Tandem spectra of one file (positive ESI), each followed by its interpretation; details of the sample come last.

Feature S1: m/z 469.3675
++++, above 70% of base peak | 161.132
+++, 30-70% | 81.070 [C6H9+]; 95.086 [C7H11+]; 107.086 [C8H11+]; 109.101 [C8H13+]; 119.086 [C9H11+]; 121.101; 133.101; 135.117; 159.117; 203.143 [C14H19O+]; 437.341 [C30H45O2+ loss of CH4O]
++, 10-30% | 93.070 [C7H9+]; 123.117
ID: Ion formula C31H49O3+; adduct and structure open. Eluted at 610 s.

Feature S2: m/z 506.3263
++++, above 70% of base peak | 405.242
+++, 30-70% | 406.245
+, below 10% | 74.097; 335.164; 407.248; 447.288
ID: Unknown. Eluted at 611 s.

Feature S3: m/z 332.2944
++++, above 70% of base peak | 60.045 [C2H6NO+]; 332.294 [C22H38NO+ (precursor)]
+++, 30-70% | 81.070 [C6H9+]; 95.086 [C7H11+]; 109.101 [C8H13+]; 140.107 [C8H14NO+]; 149.132; 163.148 [C12H19+]; 191.179 [C14H23+]
++, 10-30% | 121.101; 123.117; 135.117; 184.169 [C11H22NO+]; 273.257 [C20H33+ loss of C2H5NO]
ID: Ion formula C22H38NO+; adduct and structure open. Eluted at 612 s.

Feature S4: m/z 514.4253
++++, above 70% of base peak | 60.045 [C2H6NO+]
+++, 30-70% | 95.086 [C7H11+]; 107.086 [C8H11+]; 109.101 [C8H13+]; 121.101; 135.117; 163.148 [C12H19+]; 191.179 [C14H23+]; 205.159 [C14H21O+]; 217.195 [C16H25+]; 423.362 [C30H47O+ loss of C3H9NO2]
++, 10-30% | 119.086 [C9H11+]; 123.117; 161.132
ID: Ion formula C33H56NO3+; adduct and structure open. Eluted at 613 s.

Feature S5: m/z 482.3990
++++, above 70% of base peak | 60.045 [C2H6NO+]; 81.070 [C6H9+]; 95.086 [C7H11+]; 109.101 [C8H13+]; 121.101; 191.179 [C14H23+]
+++, 30-70% | 107.086 [C8H11+]; 123.117; 133.101; 135.117; 137.132 [C10H17+]; 149.132; 161.132; 482.403 [C32H52NO2+ (precursor)]
ID: Ion formula C32H52NO2+; adduct and structure open. Eluted at 616 s.

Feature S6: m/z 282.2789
++++, above 70% of base peak | 60.045 [C2H6NO+]
++, 10-30% | 57.071 [C4H9+]; 69.070 [C5H9+]; 71.086 [C5H11+]; 81.070 [C6H9+]; 83.086 [C6H11+]; 95.086 [C7H11+]; 97.102 [C7H13+]
+, below 10% | 55.055 [C4H7+]; 85.102 [C6H13+]; 109.101 [C8H13+]; 121.101; 123.117; 282.278 [C18H36NO+ (precursor)]
ID: Ion formula C18H36NO+; adduct and structure open. Eluted at 617 s.

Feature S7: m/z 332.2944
++++, above 70% of base peak | 332.294 [C22H38NO+ (precursor)]
+++, 30-70% | 95.086 [C7H11+]; 109.101 [C8H13+]; 135.117; 149.132; 191.179 [C14H23+]
++, 10-30% | 60.045 [C2H6NO+]; 81.070 [C6H9+]; 107.086 [C8H11+]; 121.101; 123.117; 137.133 [C10H17+]; 163.148 [C12H19+]; 273.257 [C20H33+ loss of C2H5NO]
ID: Ion formula C22H38NO+; adduct and structure open. Eluted at 617 s.

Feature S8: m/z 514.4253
++++, above 70% of base peak | 74.097 [C4H12N+]
+++, 30-70% | 60.045 [C2H6NO+]; 216.136
++, 10-30% | 57.071 [C4H9+]; 81.070 [C6H9+]; 93.070 [C7H9+]; 95.086 [C7H11+]; 107.086 [C8H11+]; 109.101 [C8H13+]; 121.101; 133.101; 135.117; 173.133; 191.179 [C14H23+]
ID: Ion formula C33H56NO3+; adduct and structure open. Eluted at 618 s.

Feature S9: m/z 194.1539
++++, above 70% of base peak | 152.143 [C10H18N+ loss of C2H2O]
+++, 30-70% | 135.117
++, 10-30% | 93.070 [C7H9+]; 153.147; 194.154 [C12H20NO+ (precursor)]
+, below 10% | 60.045 [C2H6NO+]; 107.086 [C8H11+ loss of C4H9NO]; 110.097 [C7H12N+ loss of C5H8O]; 124.112 [C8H14N+ loss of C4H6O]
ID: Ion formula C12H20NO+; adduct and structure open. Eluted at 621 s.

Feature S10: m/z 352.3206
++++, above 70% of base peak | 60.045 [C2H6NO+]; 310.310 [C20H40NO+ loss of C2H2O]; 352.319 [C22H42NO2+ (precursor)]
+++, 30-70% | 57.071 [C4H9+]; 69.070 [C5H9+]; 70.066 [C4H8N+]; 81.070 [C6H9+]; 83.086 [C6H11+]; 95.086 [C7H11+]; 98.060 [C5H8NO+]; 109.101 [C8H13+]
++, 10-30% | 55.055 [C4H7+]; 71.086 [C5H11+]; 97.102 [C7H13+]
ID: Ion formula C22H42NO2+; adduct and structure open. Eluted at 626 s.

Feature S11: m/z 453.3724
++++, above 70% of base peak | 74.097; 81.070 [C6H9+]; 95.086 [C7H11+]; 109.101 [C8H13+]
+++, 30-70% | 57.071 [C4H9+]; 60.045; 69.070 [C5H9+]; 93.070 [C7H9+]; 107.086 [C8H11+]; 121.101; 123.117; 133.101; 135.117; 191.179 [C14H23+]
ID: Ion formula C31H49O2+; adduct and structure open. Eluted at 627 s.

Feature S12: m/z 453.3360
++++, above 70% of base peak | 74.097; 95.086 [C7H11+]; 109.101 [C8H13+]; 453.335 [C30H45O3+ (precursor)]
+++, 30-70% | 69.070 [C5H9+]; 81.070 [C6H9+]; 107.086 [C8H11+]; 121.101; 123.117; 133.101; 135.117; 191.180 [C14H23+]; 255.210 [C19H27+]; 407.331 [C29H43O+ loss of CH2O2]
ID: Ion formula C30H45O3+; adduct and structure open. Class: Prenol lipids. Eluted at 632 s.

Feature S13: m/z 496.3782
++++, above 70% of base peak | 74.097 [C4H12N+]
++, 10-30% | 57.071 [C4H9+]; 60.045 [C2H6NO+]; 81.070 [C6H9+]; 95.086 [C7H11+]; 107.086 [C8H11+]; 109.101 [C8H13+]; 121.101; 133.101; 135.117; 173.133; 191.179 [C14H23+]
+, below 10% | 89.060; 93.070 [C7H9+]
ID: Ion formula C32H50NO3+; adduct and structure open. Class: Prenol lipids. Eluted at 632 s.

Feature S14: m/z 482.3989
++++, above 70% of base peak | 60.045 [C2H6NO+]
+++, 30-70% | 74.097 [C4H12N+]; 81.070 [C6H9+]; 83.086 [C6H11+]; 95.086 [C7H11+]; 109.101 [C8H13+]; 482.401 [C32H52NO2+ (precursor)]
++, 10-30% | 69.070 [C5H9+]; 107.086 [C8H11+]; 121.101; 123.117; 135.117; 161.132; 191.179 [C14H23+]
ID: Ion formula C32H52NO2+; adduct and structure open. Eluted at 634 s.

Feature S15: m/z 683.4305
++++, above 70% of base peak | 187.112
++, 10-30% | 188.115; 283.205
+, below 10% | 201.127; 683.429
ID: Unknown. Eluted at 639 s.

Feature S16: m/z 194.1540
++++, above 70% of base peak | 152.143 [C10H18N+ loss of C2H2O]
++, 10-30% | 135.117; 153.147; 194.154 [C12H20NO+ (precursor)]
+, below 10% | 60.045 [C2H6NO+]; 93.070 [C7H9+]; 107.086 [C8H11+ loss of C4H9NO]; 110.097 [C7H12N+ loss of C5H8O]; 124.112 [C8H14N+ loss of C4H6O]
ID: Ion formula C12H20NO+; adduct and structure open. Eluted at 640 s.

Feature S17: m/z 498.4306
++++, above 70% of base peak | 60.045 [C2H6NO+]
+++, 30-70% | 74.097 [C4H12N+]
++, 10-30% | 69.070 [C5H9+]; 81.070 [C6H9+]; 95.086 [C7H11+]; 107.086 [C8H11+]; 109.101 [C8H13+]; 121.101; 123.117; 135.117; 149.132; 161.133; 191.179 [C14H23+]
+, below 10% | 57.071 [C4H9+]
ID: Ion formula C33H56NO2+; adduct and structure open. Eluted at 645 s.

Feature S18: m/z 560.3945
++++, above 70% of base peak | 123.117; 151.112 [C10H15O+]; 375.252 [C23H35O4+]
+++, 30-70% | 81.070 [C6H9+]
++, 10-30% | 67.055 [C5H7+]; 95.050 [C6H7O+]; 95.086 [C7H11+]; 109.065 [C7H9O+]; 109.101 [C8H13+]; 152.115; 376.256
+, below 10% | 57.071 [C4H9+]; 124.120; 149.096 [C10H13O+]
ID: Level 3: TG 30:6 | C33H50O6 | [M+NH4]+. Only the total of carbons and double bonds is known. Eluted at 653 s.

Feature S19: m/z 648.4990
++++, above 70% of base peak | 74.097
+++, 30-70% | 95.086 [C7H11+]; 191.179 [C14H23+]
++, 10-30% | 57.071 [C4H9+]; 81.070 [C6H9+]; 109.101 [C8H13+]; 121.101; 123.117; 133.101; 135.117; 147.117; 149.132; 163.148 [C12H19+]; 173.132
ID: Ion formula C42H66NO4+; adduct and structure open. Eluted at 658 s.

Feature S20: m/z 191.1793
++++, above 70% of base peak | 135.117; 191.179 [C14H23+ (precursor)]
+++, 30-70% | 95.086 [C7H11+ loss of C7H12]; 107.086 [C8H11+ loss of C6H12]; 109.101 [C8H13+ loss of C6H10]; 121.101; 149.132
++, 10-30% | 69.070 [C5H9+]; 83.086 [C6H11+]; 93.070 [C7H9+ loss of C7H14]; 152.143
+, below 10% | 81.070 [C6H9+]; 97.102 [C7H13+ loss of C7H10]; 136.120
ID: Ion formula C14H23+; adduct and structure open. Eluted at 659 s.

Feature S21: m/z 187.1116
++++, above 70% of base peak | 187.112 [C13H15O+ (precursor)]
+++, 30-70% | 117.070 [C9H9+ loss of C4H6O]
++, 10-30% | 145.065 [C10H9O+ loss of C3H6]; 159.117
+, below 10% | 105.070 [C8H9+ loss of C5H6O]; 118.073; 119.086 [C9H11+ loss of C4H4O]; 131.086; 133.101; 145.101; 146.068; 160.121; 172.088 [C12H12O+•]
ID: Ion formula C13H15O+; adduct and structure open. Eluted at 664 s.

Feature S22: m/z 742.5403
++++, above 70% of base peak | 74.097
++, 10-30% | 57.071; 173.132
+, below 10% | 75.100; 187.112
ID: Unknown. Eluted at 665 s.

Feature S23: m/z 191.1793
++++, above 70% of base peak | 135.117; 191.179 [C14H23+ (precursor)]
+++, 30-70% | 69.070 [C5H9+]; 93.070 [C7H9+ loss of C7H14]; 95.086 [C7H11+ loss of C7H12]; 107.086 [C8H11+ loss of C6H12]; 109.101 [C8H13+ loss of C6H10]; 121.101; 149.132
++, 10-30% | 57.071 [C4H9+]; 81.070 [C6H9+]; 83.086 [C6H11+]
+, below 10% | 136.121; 147.117
ID: Ion formula C14H23+; adduct and structure open. Eluted at 667 s.

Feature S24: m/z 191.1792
++++, above 70% of base peak | 135.117; 191.179 [C14H23+ (precursor)]
+++, 30-70% | 95.086 [C7H11+ loss of C7H12]; 107.086 [C8H11+ loss of C6H12]; 109.101 [C8H13+ loss of C6H10]; 121.101; 149.133
++, 10-30% | 69.071 [C5H9+]; 81.070 [C6H9+]; 83.086 [C6H11+]; 93.070 [C7H9+ loss of C7H14]; 152.144
+, below 10% | 55.055 [C4H7+]; 136.120
ID: Ion formula C14H23+; adduct and structure open. Eluted at 673 s.

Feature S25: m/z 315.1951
++++, above 70% of base peak | 187.112 [C13H15O+]
++, 10-30% | 188.115; 315.195 [C20H27O3+ (precursor)]
+, below 10% | 95.086; 107.086 [C8H11+]; 109.101 [C8H13+]; 147.081 [C10H11O+]; 147.117; 171.081 [C12H11O+]; 199.112 [C14H15O+]; 213.127 [C15H17O+]; 227.143 [C16H19O+ loss of C4H8O2]; 269.190 [C19H25O+ loss of CH2O2]; 271.205 [C19H27O+ loss of CO2]
ID: Formula C20H26O3, ion [M+H]+. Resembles 1,4a-dimethyl-9-oxo-7-propan-2-yl-3,4,10,10a-tetrahydro-2H-phenanthrene-1-carboxylic acid (CC(C)c1ccc2c(c1)C(=O)CC1C(C)(C(=O)O)CCCC21C) but not peak for peak; possibly an isomer. Compound class: Lipids and lipid-like molecules > Prenol lipids. Eluted at 678 s.

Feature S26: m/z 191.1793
++++, above 70% of base peak | 135.117; 191.179 [C14H23+ (precursor)]
+++, 30-70% | 95.086 [C7H11+ loss of C7H12]; 107.086 [C8H11+ loss of C6H12]; 109.101 [C8H13+ loss of C6H10]; 121.101; 149.132
++, 10-30% | 69.070 [C5H9+]; 81.070 [C6H9+]; 83.086 [C6H11+]; 93.070 [C7H9+ loss of C7H14]
+, below 10% | 123.117; 136.120; 152.144
ID: Ion formula C14H23+; adduct and structure open. Eluted at 678 s.

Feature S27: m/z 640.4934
++++, above 70% of base peak | 74.097
++, 10-30% | 57.071 [C4H9+]; 81.070 [C6H9+]; 95.086 [C7H11+]; 109.101 [C8H13+]; 173.132; 191.179 [C14H23+]; 253.176
+, below 10% | 69.070 [C5H9+]; 107.086 [C8H11+]; 121.101; 123.117; 133.101; 135.117
ID: Ion formula C40H66NO5+; adduct and structure open. Eluted at 681 s.

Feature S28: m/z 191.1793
++++, above 70% of base peak | 191.179 [C14H23+ (precursor)]
+++, 30-70% | 95.086 [C7H11+ loss of C7H12]; 107.086 [C8H11+ loss of C6H12]; 109.101 [C8H13+ loss of C6H10]; 121.101; 135.117; 149.132
++, 10-30% | 69.070 [C5H9+]; 83.086 [C6H11+]; 93.070 [C7H9+ loss of C7H14]
+, below 10% | 55.055 [C4H7+]; 81.070 [C6H9+]; 123.117; 136.120
ID: Ion formula C14H23+; adduct and structure open. Eluted at 686 s.

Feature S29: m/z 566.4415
++++, above 70% of base peak | 69.070 [C5H9+]; 153.127 [C10H17O+]; 379.284 [C23H39O4+]
+++, 30-70% | 69.034 [C4H5O+]; 83.086 [C6H11+]
++, 10-30% | 57.071 [C4H9+]; 71.086 [C5H11+]; 74.097 [C4H12N+]; 154.131; 380.287
+, below 10% | 55.055 [C4H7+]; 95.086 [C7H11+]; 125.133 [C9H17+]; 135.117
ID: Best ion formula, uncertain: C33H60NO6+. Eluted at 691 s.

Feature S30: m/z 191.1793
++++, above 70% of base peak | 135.117; 191.179 [C14H23+ (precursor)]
+++, 30-70% | 95.086 [C7H11+ loss of C7H12]; 107.086 [C8H11+ loss of C6H12]; 109.101 [C8H13+ loss of C6H10]; 121.101; 149.132
++, 10-30% | 69.070 [C5H9+]; 81.070 [C6H9+]; 83.086 [C6H11+]; 93.070 [C7H9+ loss of C7H14]
+, below 10% | 97.102 [C7H13+ loss of C7H10]; 123.117; 136.120
ID: Ion formula C14H23+; adduct and structure open. Eluted at 693 s.

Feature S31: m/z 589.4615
++++, above 70% of base peak | 191.179 [C14H23+]
+++, 30-70% | 74.097; 95.086 [C7H11+]
++, 10-30% | 57.071 [C4H9+]; 81.070 [C6H9+]; 107.086 [C8H11+]; 109.101 [C8H13+]; 121.101; 133.101; 135.117; 149.132; 192.183
+, below 10% | 123.117; 173.132
ID: Ion formula C40H61O3+; adduct and structure open. Eluted at 694 s.

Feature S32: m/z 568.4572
++++, above 70% of base peak | 135.117; 381.299 [C23H41O4+]
+++, 30-70% | 67.055 [C5H7+]; 69.070 [C5H9+]; 71.086 [C5H11+]; 81.070 [C6H9+]; 93.070 [C7H9+]; 107.086 [C8H11+]; 155.143 [C10H19O+]; 379.284 [C23H39O4+]
++, 10-30% | 57.071 [C4H9+]; 79.055 [C6H7+]; 85.102 [C6H13+]; 95.086 [C7H11+]
ID: Level 3: TG 30:2 | C33H58O6 | [M+NH4]+. Eluted at 695 s.

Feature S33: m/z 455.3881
++++, above 70% of base peak | 81.070 [C6H9+]; 95.086 [C7H11+]; 109.101 [C8H13+]; 121.101; 177.164 [C13H21+]
+++, 30-70% | 107.086 [C8H11+]; 123.117; 135.117; 137.132 [C10H17+]; 147.117; 149.133; 161.133; 163.148 [C12H19+]; 187.148 [C14H19+]
ID: Ion formula C31H51O2+; adduct and structure open. Class: Prenol lipids. Eluted at 695 s.

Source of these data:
Source given for the study: environmental samples
Mass spectrometer: Q Exactive HF
Study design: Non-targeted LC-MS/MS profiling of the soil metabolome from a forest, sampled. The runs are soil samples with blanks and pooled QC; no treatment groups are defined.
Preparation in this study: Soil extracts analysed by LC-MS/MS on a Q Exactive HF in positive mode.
Run details: method: positive mode LC-MS/MS, Q Exactive HF; material: forest soil; setting: forest
Data set: Tuebingen Forest Soil Meta-Metabolome
